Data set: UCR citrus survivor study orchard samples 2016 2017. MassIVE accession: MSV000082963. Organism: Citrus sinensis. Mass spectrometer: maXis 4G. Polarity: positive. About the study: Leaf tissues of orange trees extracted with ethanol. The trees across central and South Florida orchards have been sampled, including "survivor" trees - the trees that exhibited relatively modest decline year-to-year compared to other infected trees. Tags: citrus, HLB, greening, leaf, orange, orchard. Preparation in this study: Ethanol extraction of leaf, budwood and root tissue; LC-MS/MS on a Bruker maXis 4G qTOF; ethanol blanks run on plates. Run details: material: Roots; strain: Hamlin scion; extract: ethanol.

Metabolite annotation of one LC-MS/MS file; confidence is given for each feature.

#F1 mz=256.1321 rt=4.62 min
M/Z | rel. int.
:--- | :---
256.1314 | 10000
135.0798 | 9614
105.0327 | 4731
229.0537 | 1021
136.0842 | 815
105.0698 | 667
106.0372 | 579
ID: The ion is C16H18NO2+. Likely class: Benzene and substituted derivatives.
Peaks:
- m/z 105.0327 C7H5O+
- m/z 105.0698 C8H9+
- m/z 135.0798 C9H11O+
- m/z 256.1314 C16H18NO2+ (precursor)

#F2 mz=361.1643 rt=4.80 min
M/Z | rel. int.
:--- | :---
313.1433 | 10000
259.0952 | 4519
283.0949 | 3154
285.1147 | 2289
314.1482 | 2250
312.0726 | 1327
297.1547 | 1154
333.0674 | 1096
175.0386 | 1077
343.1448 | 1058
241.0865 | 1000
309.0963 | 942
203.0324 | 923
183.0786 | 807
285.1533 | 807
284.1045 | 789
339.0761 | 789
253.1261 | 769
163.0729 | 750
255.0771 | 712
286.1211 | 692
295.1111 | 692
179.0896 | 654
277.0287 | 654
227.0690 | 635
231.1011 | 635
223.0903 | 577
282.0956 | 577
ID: The ion is C20H25O6+.
Peaks:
- m/z 175.0386 C10H7O3+
- m/z 179.0896 C7H15O5+
- m/z 183.0786 C13H11O+
- m/z 203.0324 C11H7O4+
- m/z 227.0690 C14H11O3+
- m/z 231.1011 C14H15O3+
- m/z 241.0865 C15H13O3+
- m/z 259.0952 C15H15O4+
- m/z 283.0949 C17H15O4+
- m/z 313.1433 C19H21O4+

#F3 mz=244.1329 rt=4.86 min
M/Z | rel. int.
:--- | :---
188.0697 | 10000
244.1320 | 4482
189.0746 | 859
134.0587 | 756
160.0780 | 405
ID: Likely formula C15H17NO2 ([M+H]+, ion C15H18NO2+). Likely class: Quinolines and derivatives.
Structure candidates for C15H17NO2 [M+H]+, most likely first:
- 20% Cn1c(=O)c2c(c3ccccc31)OC(C)(C)CC2
- 80% not listed
Peaks:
- m/z 134.0587 C8H8NO+
- m/z 188.0697 C11H10NO2+
- m/z 244.1320 C15H18NO2+ (precursor)

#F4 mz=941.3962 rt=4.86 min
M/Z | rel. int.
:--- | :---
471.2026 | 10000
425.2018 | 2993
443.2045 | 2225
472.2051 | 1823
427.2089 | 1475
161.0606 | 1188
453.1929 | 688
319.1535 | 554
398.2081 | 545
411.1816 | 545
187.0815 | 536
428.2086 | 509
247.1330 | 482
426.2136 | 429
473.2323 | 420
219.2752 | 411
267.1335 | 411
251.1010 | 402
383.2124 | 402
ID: The ion is C52H61O16+.
Peaks:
- m/z 161.0606 C10H9O2+
- m/z 247.1330 C15H19O3+
- m/z 319.1535 C18H23O5+
- m/z 411.1816 C24H27O6+
- m/z 425.2018 C18H33O11+
- m/z 427.2089 C25H31O6+
- m/z 443.2045 C25H31O7+
- m/z 473.2323 C30H33O5+

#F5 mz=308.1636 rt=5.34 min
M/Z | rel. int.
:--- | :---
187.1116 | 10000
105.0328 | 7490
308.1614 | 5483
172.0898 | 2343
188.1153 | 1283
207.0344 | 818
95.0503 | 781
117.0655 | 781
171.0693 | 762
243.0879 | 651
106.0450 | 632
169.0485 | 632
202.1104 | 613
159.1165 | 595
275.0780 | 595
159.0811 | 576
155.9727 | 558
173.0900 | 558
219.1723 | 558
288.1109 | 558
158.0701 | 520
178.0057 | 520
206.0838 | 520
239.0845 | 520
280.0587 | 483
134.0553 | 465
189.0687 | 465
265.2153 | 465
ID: The ion is C20H22NO2+.
Peaks:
- m/z 95.0503 C6H7O+
- m/z 105.0328 C7H5O+
- m/z 159.0811 C11H11O+
- m/z 159.1165 C12H15+
- m/z 187.1116 C13H15O+
- m/z 189.0687 C15H9+
- m/z 308.1614 C20H22NO2+ (precursor)

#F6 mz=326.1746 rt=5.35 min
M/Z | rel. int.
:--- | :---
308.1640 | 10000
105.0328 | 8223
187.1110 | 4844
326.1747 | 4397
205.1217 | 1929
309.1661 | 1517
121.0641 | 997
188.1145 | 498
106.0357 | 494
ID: The ion is C20H24NO3+.
Peaks:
- m/z 105.0328 C7H5O+
- m/z 121.0641 C8H9O+
- m/z 187.1110 C13H15O+
- m/z 205.1217 C13H17O2+
- m/z 308.1640 C20H22NO2+
- m/z 326.1747 C20H24NO3+ (precursor)

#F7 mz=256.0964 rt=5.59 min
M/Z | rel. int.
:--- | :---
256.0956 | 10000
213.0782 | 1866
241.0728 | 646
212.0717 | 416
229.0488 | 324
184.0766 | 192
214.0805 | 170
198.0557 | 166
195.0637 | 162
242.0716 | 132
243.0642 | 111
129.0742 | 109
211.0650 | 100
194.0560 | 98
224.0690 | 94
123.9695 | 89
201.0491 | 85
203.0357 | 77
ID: Likely formula C15H13NO3 ([M+H]+, ion C15H14NO3+).
Peaks:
- m/z 184.0766 C12H10NO+
- m/z 198.0557 C12H8NO2+
- m/z 212.0717 C13H10NO2+
- m/z 224.0690 C14H10NO2+
- m/z 256.0956 C15H14NO3+ (precursor)

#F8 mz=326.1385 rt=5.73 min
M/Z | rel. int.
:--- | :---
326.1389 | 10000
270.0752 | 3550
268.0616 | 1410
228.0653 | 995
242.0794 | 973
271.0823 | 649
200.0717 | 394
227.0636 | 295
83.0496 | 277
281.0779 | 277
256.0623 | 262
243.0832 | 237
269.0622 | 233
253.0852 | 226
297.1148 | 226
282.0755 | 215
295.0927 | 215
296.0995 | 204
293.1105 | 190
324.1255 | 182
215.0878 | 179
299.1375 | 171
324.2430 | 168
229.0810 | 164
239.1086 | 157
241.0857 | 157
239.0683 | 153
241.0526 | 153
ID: Likely formula C19H19NO4 ([M+H]+, ion C19H20NO4+).
Structure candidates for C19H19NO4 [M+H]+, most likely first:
- 6% Glycocitrine-I, CC(C)=CCc1c(O)cc(O)c2c(=O)c3cccc(O)c3n(C)c12
- 5% Buxifoliadine C, COc1cc2[nH]c3c(O)cccc3c(=O)c2c(O)c1CC=C(C)C
- 89% not listed
Peaks:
- m/z 83.0496 C5H7O+
- m/z 200.0717 C12H10NO2+
- m/z 228.0653 C13H10NO3+
- m/z 239.0683 C15H11O3+
- m/z 241.0857 C15H13O3+
- m/z 242.0794 C14H12NO3+
- m/z 253.0852 C16H13O3+
- m/z 256.0623 C14H10NO4+
- m/z 268.0616 C15H10NO4+
- m/z 270.0752 C15H12NO4+
- m/z 281.0779 C17H13O4+
- m/z 282.0755 C16H12NO4+
- m/z 326.1389 C19H20NO4+ (precursor)

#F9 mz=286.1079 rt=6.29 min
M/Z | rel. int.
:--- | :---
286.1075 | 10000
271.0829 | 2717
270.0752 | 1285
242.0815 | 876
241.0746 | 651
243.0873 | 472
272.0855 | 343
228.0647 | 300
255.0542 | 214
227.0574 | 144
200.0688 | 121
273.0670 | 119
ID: Likely formula C16H15NO4 ([M+H]+, ion C16H16NO4+).
Peaks:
- m/z 200.0688 C12H10NO2+
- m/z 228.0647 C13H10NO3+
- m/z 242.0815 C14H12NO3+
- m/z 270.0752 C15H12NO4+
- m/z 286.1075 C16H16NO4+ (precursor)

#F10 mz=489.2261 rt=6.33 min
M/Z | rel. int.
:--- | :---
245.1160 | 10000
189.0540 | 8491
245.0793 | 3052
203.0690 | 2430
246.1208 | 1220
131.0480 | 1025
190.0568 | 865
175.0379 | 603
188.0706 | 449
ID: The ion is C30H33O6+.
Peaks:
- m/z 131.0480 C9H7O+
- m/z 175.0379 C10H7O3+
- m/z 189.0540 C11H9O3+
- m/z 203.0690 C12H11O3+
- m/z 245.0793 C14H13O4+
- m/z 245.1160 C15H17O3+

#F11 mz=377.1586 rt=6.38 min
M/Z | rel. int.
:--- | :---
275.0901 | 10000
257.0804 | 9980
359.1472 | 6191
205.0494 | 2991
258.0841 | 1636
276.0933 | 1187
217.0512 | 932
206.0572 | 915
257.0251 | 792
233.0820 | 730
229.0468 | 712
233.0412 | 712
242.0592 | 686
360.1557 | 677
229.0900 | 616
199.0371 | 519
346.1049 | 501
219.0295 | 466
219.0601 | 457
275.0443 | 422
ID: Likely formula C20H24O7 ([M+H]+, ion C20H25O7+). Likely class: Coumarins and derivatives.
Peaks:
- m/z 199.0371 C12H7O3+
- m/z 205.0494 C11H9O4+
- m/z 219.0295 C11H7O5+
- m/z 233.0820 C13H13O4+
- m/z 257.0804 C15H13O4+
- m/z 275.0901 C15H15O5+
- m/z 359.1472 C20H23O6+

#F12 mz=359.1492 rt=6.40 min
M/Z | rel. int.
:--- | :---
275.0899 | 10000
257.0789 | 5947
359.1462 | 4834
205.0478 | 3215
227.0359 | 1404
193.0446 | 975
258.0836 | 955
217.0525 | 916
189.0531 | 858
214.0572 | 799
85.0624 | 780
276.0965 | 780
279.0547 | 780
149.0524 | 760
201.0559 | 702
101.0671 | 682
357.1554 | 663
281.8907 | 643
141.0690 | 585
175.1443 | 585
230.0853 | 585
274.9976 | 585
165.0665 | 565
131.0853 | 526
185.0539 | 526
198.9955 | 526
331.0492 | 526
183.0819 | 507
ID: The ion is C20H23O6+.
Peaks:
- m/z 131.0853 C10H11+
- m/z 141.0690 C11H9+
- m/z 189.0531 C11H9O3+
- m/z 201.0559 C12H9O3+
- m/z 205.0478 C11H9O4+
- m/z 257.0789 C15H13O4+
- m/z 275.0899 C15H15O5+
- m/z 359.1462 C20H23O6+ (precursor)

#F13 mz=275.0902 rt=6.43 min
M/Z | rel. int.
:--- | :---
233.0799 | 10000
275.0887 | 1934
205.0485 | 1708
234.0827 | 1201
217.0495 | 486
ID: The ion is C15H15O5+. May be an in-source fragment.
Peaks:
- m/z 205.0485 C11H9O4+
- m/z 217.0495 C12H9O4+
- m/z 233.0799 C13H13O4+
- m/z 275.0887 C15H15O5+ (precursor)

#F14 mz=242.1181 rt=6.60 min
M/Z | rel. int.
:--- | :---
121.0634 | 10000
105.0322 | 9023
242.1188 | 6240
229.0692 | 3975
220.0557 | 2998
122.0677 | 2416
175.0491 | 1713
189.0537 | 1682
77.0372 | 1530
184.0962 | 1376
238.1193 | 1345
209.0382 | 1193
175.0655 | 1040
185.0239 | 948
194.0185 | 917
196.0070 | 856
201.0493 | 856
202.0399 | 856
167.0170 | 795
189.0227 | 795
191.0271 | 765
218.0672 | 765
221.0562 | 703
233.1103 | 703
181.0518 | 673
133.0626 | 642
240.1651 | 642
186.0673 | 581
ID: The ion is C15H16NO2+.
Peaks:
- m/z 77.0372 C6H5+
- m/z 105.0322 C7H5O+
- m/z 121.0634 C8H9O+
- m/z 242.1188 C15H16NO2+ (precursor)

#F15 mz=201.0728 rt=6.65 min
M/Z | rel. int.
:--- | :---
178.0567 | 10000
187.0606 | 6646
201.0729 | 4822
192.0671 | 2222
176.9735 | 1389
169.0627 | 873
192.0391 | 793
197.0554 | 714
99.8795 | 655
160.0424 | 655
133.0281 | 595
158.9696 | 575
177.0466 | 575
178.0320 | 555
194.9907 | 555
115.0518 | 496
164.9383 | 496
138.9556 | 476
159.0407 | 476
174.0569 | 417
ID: No confident match or formula.

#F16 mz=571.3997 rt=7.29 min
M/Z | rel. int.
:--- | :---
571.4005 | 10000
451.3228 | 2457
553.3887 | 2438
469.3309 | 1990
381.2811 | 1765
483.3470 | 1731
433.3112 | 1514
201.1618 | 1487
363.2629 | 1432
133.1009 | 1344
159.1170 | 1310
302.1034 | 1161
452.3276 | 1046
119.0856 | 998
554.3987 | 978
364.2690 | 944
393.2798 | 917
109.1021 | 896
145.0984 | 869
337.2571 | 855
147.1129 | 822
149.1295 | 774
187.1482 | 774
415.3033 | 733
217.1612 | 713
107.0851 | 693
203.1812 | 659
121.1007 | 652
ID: The ion is C35H55O6+.
Peaks:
- m/z 107.0851 C8H11+
- m/z 109.1021 C8H13+
- m/z 119.0856 C9H11+
- m/z 121.1007 C9H13+
- m/z 133.1009 C10H13+
- m/z 159.1170 C12H15+
- m/z 187.1482 C14H19+
- m/z 201.1618 C15H21+
- m/z 337.2571 C17H37O6+
- m/z 381.2811 C26H37O2+
- m/z 393.2798 C27H37O2+
- m/z 415.3033 C23H43O6+
- m/z 451.3228 C30H43O3+
- m/z 469.3309 C30H45O4+
- m/z 483.3470 C31H47O4+
- m/z 553.3887 C35H53O5+
- m/z 571.4005 C35H55O6+ (precursor)

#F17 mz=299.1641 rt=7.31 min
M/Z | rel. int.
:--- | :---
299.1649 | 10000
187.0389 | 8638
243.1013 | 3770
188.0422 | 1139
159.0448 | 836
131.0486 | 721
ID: Likely formula C19H22O3 ([M+H]+, ion C19H23O3+).
Structure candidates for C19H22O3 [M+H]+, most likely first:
- 14% 7-hydroxy-6,8-bis(3-methylbut-2-enyl)chromen-2-one, CC(C)=CCc1cc2ccc(=O)oc2c(CC=C(C)C)c1O
- 86% not listed
Peaks:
- m/z 131.0486 C9H7O+
- m/z 159.0448 C10H7O2+
- m/z 187.0389 C11H7O3+
- m/z 243.1013 C15H15O3+
- m/z 299.1649 C19H23O3+ (precursor)

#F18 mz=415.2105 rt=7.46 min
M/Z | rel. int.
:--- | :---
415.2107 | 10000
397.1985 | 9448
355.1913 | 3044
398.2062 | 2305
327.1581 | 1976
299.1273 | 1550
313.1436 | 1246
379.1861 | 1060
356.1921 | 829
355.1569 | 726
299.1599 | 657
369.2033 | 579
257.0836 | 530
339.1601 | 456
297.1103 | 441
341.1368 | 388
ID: Likely formula C24H30O6 ([M+H]+, ion C24H31O6+).
Peaks:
- m/z 297.1103 C18H17O4+
- m/z 299.1273 C18H19O4+
- m/z 313.1436 C19H21O4+
- m/z 327.1581 C20H23O4+
- m/z 339.1601 C21H23O4+
- m/z 341.1368 C20H21O5+
- m/z 355.1913 C22H27O4+
- m/z 369.2033 C23H29O4+
- m/z 397.1985 C24H29O5+
- m/z 415.2107 C24H31O6+ (precursor)

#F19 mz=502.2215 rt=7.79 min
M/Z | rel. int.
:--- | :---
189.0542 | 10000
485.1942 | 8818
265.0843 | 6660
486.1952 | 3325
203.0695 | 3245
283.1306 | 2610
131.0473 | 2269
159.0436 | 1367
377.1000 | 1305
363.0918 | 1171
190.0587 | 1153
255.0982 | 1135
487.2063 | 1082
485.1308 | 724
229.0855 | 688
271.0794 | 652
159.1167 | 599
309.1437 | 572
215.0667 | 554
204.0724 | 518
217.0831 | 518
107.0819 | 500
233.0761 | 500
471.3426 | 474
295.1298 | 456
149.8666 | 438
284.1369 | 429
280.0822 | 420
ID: Likely formula C30H28O6 ([M+NH4]+, ion C30H32NO6+). Likely class: Coumarins and derivatives.
Peaks:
- m/z 159.0436 C10H7O2+
- m/z 159.1167 C12H15+
- m/z 189.0542 C11H9O3+
- m/z 203.0695 C12H11O3+
- m/z 229.0855 C14H13O3+
- m/z 265.0843 C17H13O3+
- m/z 280.0822 C13H14NO6+
- m/z 283.1306 C18H19O3+
- m/z 295.1298 C19H19O3+
- m/z 377.1000 C22H17O6+
- m/z 485.1942 C30H29O6+

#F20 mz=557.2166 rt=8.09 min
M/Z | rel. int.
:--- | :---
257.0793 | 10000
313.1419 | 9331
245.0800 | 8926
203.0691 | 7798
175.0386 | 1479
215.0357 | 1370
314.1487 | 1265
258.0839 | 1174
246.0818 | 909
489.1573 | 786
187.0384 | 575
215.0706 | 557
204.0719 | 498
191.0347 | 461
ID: Likely formula C33H32O8 ([M+H]+, ion C33H33O8+). Likely class: Coumarins and derivatives.
Structure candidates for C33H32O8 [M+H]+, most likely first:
- 19% C=CC(C)(C)c1c2c(c(OC3c4c(ccc5ccc(=O)oc45)OC(C)(C)C3O)c3ccc(=O)oc13)C=CC(C)(C)O2
- 81% not listed
Peaks:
- m/z 175.0386 C10H7O3+
- m/z 187.0384 C11H7O3+
- m/z 191.0347 C10H7O4+
- m/z 203.0691 C12H11O3+
- m/z 215.0706 C13H11O3+
- m/z 245.0800 C14H13O4+
- m/z 257.0793 C15H13O4+
- m/z 313.1419 C19H21O4+
- m/z 489.1573 C28H25O8+

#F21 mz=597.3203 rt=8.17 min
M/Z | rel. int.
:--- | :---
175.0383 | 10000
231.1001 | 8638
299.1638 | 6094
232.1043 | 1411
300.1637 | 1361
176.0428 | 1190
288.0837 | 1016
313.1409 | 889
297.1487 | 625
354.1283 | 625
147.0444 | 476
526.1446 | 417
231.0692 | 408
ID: The ion is C38H45O6+. Likely class: Coumarins and derivatives.
Peaks:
- m/z 147.0444 C9H7O2+
- m/z 175.0383 C10H7O3+
- m/z 231.1001 C14H15O3+
- m/z 297.1487 C19H21O3+
- m/z 299.1638 C19H23O3+
- m/z 313.1409 C19H21O4+

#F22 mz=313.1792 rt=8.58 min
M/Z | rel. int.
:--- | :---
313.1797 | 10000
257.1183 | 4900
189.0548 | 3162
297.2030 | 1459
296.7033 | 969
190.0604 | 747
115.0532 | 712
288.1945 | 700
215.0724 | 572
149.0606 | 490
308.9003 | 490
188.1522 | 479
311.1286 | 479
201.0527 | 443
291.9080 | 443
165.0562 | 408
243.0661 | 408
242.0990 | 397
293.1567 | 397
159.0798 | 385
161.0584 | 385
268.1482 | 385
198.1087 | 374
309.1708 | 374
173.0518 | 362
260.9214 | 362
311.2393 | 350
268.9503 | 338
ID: The ion is C20H25O3+.
Peaks:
- m/z 115.0532 C9H7+
- m/z 149.0606 C9H9O2+
- m/z 159.0798 C11H11O+
- m/z 161.0584 C10H9O2+
- m/z 189.0548 C11H9O3+
- m/z 201.0527 C12H9O3+
- m/z 257.1183 C16H17O3+
- m/z 313.1797 C20H25O3+ (precursor)
